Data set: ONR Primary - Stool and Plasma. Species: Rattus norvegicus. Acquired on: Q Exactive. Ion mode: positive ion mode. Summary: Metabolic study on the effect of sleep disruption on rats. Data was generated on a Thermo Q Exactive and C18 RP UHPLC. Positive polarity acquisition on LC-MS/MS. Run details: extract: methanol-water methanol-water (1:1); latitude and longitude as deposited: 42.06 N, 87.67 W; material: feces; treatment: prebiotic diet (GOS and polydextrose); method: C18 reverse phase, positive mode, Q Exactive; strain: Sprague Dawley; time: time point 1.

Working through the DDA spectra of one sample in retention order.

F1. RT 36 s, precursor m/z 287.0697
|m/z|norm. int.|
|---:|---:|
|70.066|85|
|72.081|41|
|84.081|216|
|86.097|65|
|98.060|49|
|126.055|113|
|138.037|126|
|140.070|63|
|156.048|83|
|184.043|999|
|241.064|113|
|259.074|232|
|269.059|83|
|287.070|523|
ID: Assigned ions: 259.074 C10H15N2O4S+, 184.043 C8H10NO2S+, 138.037 C7H8NS+, 84.081 C5H10N+. Composition C11H15N2O5S+; not identified further.

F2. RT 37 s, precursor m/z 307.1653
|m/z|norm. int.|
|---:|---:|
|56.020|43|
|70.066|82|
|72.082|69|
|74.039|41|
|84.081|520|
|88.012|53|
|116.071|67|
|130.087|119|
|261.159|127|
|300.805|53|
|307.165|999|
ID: Fragments: 261.159 C15H21N2O2+, 130.087 C6H12NO2+, 84.081 C5H10N+, 70.066 C4H8N+. Best ion formula, uncertain: C16H23N2O4+.

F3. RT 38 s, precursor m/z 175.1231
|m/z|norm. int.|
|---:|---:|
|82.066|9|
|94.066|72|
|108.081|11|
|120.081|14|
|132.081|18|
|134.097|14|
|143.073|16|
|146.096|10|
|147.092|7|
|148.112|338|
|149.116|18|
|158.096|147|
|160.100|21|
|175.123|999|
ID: Fragment formulas: 158.096 C11H12N+, 148.112 C10H14N+, 134.097 C9H12N+, 132.081 C9H10N+, 120.081 C8H10N+, 94.066 C6H8N+. Composition C11H15N2+; not identified further. May be an in-source fragment.

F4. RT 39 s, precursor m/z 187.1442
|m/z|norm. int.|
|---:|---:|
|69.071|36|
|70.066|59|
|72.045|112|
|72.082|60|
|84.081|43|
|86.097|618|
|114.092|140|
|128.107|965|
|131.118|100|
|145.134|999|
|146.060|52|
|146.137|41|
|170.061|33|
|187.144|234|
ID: Neutral formula C9H18N2O2 ([M+H]+); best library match N-(5-acetamidopentyl)acetamide, SMILES O=C(C)NCCCCCNC(C)=O. Compound class: Organic acids and derivatives > Carboxylic acids and derivatives.

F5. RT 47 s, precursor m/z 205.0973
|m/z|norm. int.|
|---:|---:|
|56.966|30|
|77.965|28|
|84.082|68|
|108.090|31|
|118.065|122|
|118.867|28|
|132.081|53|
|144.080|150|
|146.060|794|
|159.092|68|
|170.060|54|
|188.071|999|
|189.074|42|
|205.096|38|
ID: Neutral losses: H3N (ammonia) to 188.071, CH2O2 (formic acid (or H2O + CO)) to 159.092. Characteristic ions: 159.092 tryptophan immonium. Tryptophan, C11H12N2O2, [M+H]+, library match (level 2). SMILES c1[nH]c2ccccc2c1CC(N)C(=O)O Could also be O=C(O)CNCc1c[nH]c2ccccc12.
